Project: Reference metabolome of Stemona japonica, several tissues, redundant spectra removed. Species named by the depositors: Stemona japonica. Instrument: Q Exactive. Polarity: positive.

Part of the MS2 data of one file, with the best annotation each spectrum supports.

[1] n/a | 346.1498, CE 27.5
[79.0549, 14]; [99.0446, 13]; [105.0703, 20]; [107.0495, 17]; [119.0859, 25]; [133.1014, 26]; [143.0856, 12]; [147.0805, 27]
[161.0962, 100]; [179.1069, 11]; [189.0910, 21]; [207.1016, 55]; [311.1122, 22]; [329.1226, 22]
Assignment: Likely formula C15H20O8 ([M+NH4]+, ion C15H24NO8+). Confidence 0.94.
Peak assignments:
m/z 329.1226 C15H21O8+ loss of NH3
m/z 311.1122 C15H19O7+ loss of H2O + NH3
m/z 207.1016 C12H15O3+
m/z 189.0910 C12H13O2+
m/z 179.1069 C11H15O2+
m/z 161.0962 C11H13O+
m/z 147.0805 C10H11O+
m/z 143.0856 C11H11+
m/z 133.1014 C10H13+
m/z 119.0859 C9H11+
m/z 107.0495 C7H7O+
m/z 105.0703 C8H9+
m/z 99.0446 C5H7O2+
m/z 79.0549 C6H7+

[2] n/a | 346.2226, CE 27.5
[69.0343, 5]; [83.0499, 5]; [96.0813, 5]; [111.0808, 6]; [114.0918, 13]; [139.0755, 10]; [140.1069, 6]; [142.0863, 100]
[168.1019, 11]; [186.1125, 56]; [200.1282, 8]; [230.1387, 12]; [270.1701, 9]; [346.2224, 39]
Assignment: Likely formula C17H31NO6 ([M+H]+, ion C17H32NO6+). Confidence 0.82.
Peak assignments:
m/z 346.2224 precursor
m/z 270.1701 C14H24NO4+ loss of C3H8O2
m/z 230.1387 C11H20NO4+
m/z 200.1282 C10H18NO3+
m/z 186.1125 C9H16NO3+
m/z 168.1019 C9H14NO2+
m/z 142.0863 C7H12NO2+
m/z 140.1069 C8H14NO+
m/z 139.0755 C8H11O2+
m/z 114.0918 C6H12NO+
m/z 111.0808 C7H11O+
m/z 96.0813 C6H10N+
m/z 83.0499 C5H7O+
m/z 69.0343 C4H5O+

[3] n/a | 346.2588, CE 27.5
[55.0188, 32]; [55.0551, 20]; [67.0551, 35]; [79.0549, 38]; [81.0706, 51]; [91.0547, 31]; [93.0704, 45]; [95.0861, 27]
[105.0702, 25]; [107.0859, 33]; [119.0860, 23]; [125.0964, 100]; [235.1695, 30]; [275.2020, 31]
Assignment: Likely formula C18H32O5 ([M+NH4]+, ion C18H36NO5+). Confidence 0.92.
Peak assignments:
m/z 235.1695 C15H23O2+
m/z 125.0964 C8H13O+
m/z 119.0860 C9H11+
m/z 107.0859 C8H11+
m/z 105.0702 C8H9+
m/z 95.0861 C7H11+
m/z 93.0704 C7H9+
m/z 91.0547 C7H7+
m/z 81.0706 C6H9+
m/z 79.0549 C6H7+
m/z 67.0551 C5H7+
m/z 55.0551 C4H7+
m/z 55.0188 C3H3O+

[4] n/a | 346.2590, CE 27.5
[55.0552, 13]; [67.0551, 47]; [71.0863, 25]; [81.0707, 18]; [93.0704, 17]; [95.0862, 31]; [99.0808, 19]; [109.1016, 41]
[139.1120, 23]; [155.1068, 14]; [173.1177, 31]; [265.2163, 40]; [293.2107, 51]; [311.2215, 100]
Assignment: Likely formula C18H32O5 ([M+NH4]+, ion C18H36NO5+). Confidence 0.97.
Peak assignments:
m/z 311.2215 C18H31O4+ loss of H2O + NH3
m/z 293.2107 C18H29O3+ loss of 2 H2O + NH3
m/z 265.2163 C17H29O2+ loss of CH7NO3
m/z 173.1177 C9H17O3+
m/z 155.1068 C9H15O2+
m/z 139.1120 C9H15O+
m/z 109.1016 C8H13+
m/z 99.0808 C6H11O+
m/z 95.0862 C7H11+
m/z 93.0704 C7H9+
m/z 81.0707 C6H9+
m/z 71.0863 C5H11+
m/z 67.0551 C5H7+
m/z 55.0552 C4H7+

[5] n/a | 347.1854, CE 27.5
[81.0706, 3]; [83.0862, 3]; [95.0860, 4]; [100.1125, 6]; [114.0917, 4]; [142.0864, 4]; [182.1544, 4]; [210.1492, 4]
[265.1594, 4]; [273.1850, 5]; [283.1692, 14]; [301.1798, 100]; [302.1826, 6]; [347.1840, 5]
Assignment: Likely formula C20H26O5 ([M+H]+, ion C20H27O5+). Confidence 0.92.
Peak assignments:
m/z 347.1840 precursor
m/z 301.1798 C19H25O3+ loss of CH2O2
m/z 283.1692 C19H23O2+ loss of CH2O2 + H2O
m/z 273.1850 C18H25O2+ loss of C2H2O3
